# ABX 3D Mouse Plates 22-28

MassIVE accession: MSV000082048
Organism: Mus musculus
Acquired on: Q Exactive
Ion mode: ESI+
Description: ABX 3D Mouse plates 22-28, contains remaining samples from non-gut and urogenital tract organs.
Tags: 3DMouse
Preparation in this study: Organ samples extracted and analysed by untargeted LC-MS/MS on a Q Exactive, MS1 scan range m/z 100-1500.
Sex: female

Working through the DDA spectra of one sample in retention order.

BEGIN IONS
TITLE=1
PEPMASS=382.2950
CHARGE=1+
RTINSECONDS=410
60.045 45 C2H6NO+
67.054 173 C5H7+
69.070 51 C5H9+
71.086 104 C5H11+
81.070 117 C6H9+
93.070 92 C7H9+
95.086 49 C7H11+
99.081 42 C6H11O+
107.086 94 C8H11+
109.101 222 C8H13+
119.086 51 C9H11+
133.101 41 C10H13+
135.117 41 C10H15+
154.123 122 C9H16NO+
161.133 43 C12H17+
200.164 42 C11H22NO2+
259.205 158
276.231 189
277.216 119 C18H29O2+
305.248 112 C20H33O2+ loss of C2H7NO2
318.242 50 C20H32NO2+ loss of C2H8O2
322.274 999 C20H36NO2+ loss of C2H4O2
323.278 55
364.286 162 C22H38NO3+ loss of H2O
END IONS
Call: The ion is C22H40NO4+.

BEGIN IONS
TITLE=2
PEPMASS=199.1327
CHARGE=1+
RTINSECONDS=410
55.018 54 C3H3O+
55.055 465 C4H7+
67.055 148 C5H7+
69.034 97 C4H5O+
69.070 113 C5H9+
74.097 189
79.054 238 C6H7+
81.070 130 C6H9+
83.086 430 C6H11+
91.054 92 C7H7+
93.070 127 C7H9+
97.101 999 C7H13+
100.076 68
107.086 393 C8H11+ loss of C3H8O3
117.959 105
125.096 577 C8H13O+ loss of C3H6O2
135.080 116 C9H11O+ loss of C2H8O2
157.101 40
168.099 41
177.104 44
END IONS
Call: The ion is C11H19O3+.
Candidates for C11H20O4 [M+H-H2O]+, with the chance of each: azelaic acid monoethyl ester, CCOC(=O)CCCCCCCC(=O)O 0.28; not listed 0.72

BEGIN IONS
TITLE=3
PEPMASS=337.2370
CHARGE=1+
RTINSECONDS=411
55.055 179 C4H7+
57.070 529 C4H9+
67.055 565 C5H7+
69.070 243 C5H9+
71.086 402 C5H11+
79.054 316 C6H7+
81.070 999 C6H9+
83.086 237 C6H11+
85.065 654
91.054 117 C7H7+
93.070 306 C7H9+
95.086 777 C7H11+
97.101 101 C7H13+
99.080 272 C6H11O+
107.085 315 C8H11+
109.101 408 C8H13+
119.086 120 C9H11+
121.101 208 C9H13+
125.096 190 C8H13O+
135.117 205 C10H15+
137.096 356 C9H13O+
137.132 102
145.101 118 C11H13+
149.096 108 C10H13O+
151.112 206 C10H15O+
165.091 106 C10H13O2+
193.122 281 C12H17O2+
207.138 306 C13H19O2+
245.190 380
273.185 315
278.247 97
291.195 837
292.199 95
296.258 348
305.248 93
337.237 311 C20H33O4+ (precursor)
END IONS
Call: Level 3: related to FA 18:3;O, with +C2H2O (+42.0106 Da). That gives C20H32O4 ([M+H]+). Treat the relationship as a lead only.

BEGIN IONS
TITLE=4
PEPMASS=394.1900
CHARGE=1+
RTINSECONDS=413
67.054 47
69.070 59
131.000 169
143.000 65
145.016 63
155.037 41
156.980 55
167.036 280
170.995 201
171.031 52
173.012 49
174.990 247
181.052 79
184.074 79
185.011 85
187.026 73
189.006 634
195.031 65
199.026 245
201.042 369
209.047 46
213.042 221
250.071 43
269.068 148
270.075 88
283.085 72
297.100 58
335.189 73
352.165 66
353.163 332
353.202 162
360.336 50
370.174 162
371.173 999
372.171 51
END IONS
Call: Unknown.

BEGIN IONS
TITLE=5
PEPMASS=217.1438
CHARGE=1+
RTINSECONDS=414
55.018 52 C3H3O+
55.055 114 C4H7+
57.070 86 C4H9+
67.055 311 C5H7+
69.070 83 C5H9+
79.054 223 C6H7+
81.070 371 C6H9+
83.086 314 C6H11+
91.054 303 C7H7+
93.070 279 C7H9+
95.085 331 C7H11+
97.101 844 C7H13+
105.070 392 C8H9+
107.086 661 C8H11+
109.101 234 C8H13+
117.070 89 C9H9+
119.086 591 C9H11+ loss of C2H10O4
121.101 446 C9H13+ loss of C2H8O4
123.117 166 C9H15+ loss of C2H6O4
125.096 999 C8H13O+ loss of C3H8O3
131.085 70 C10H11+ loss of CH10O4
133.101 797 C10H13+ loss of CH8O4
135.081 247 C9H11O+ loss of C2H10O3
135.116 453 C10H15+ loss of CH6O4
147.117 646
149.132 56
153.091 234 C9H13O2+ loss of C2H8O2
153.936 52
159.117 61
161.133 512
171.137 74
175.148 151
189.164 55
217.144 247 C11H21O4+ (precursor)
END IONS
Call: Ion C11H21O4+, likely [M+H]+ of C11H20O4; structure open.
Candidates for C11H20O4 [M+H]+, with the chance of each: azelaic acid monoethyl ester, CCOC(=O)CCCCCCCC(=O)O 0.13; Dimethyl azelate, COC(=O)CCCCCCCC(=O)OC 0.04; not listed 0.83
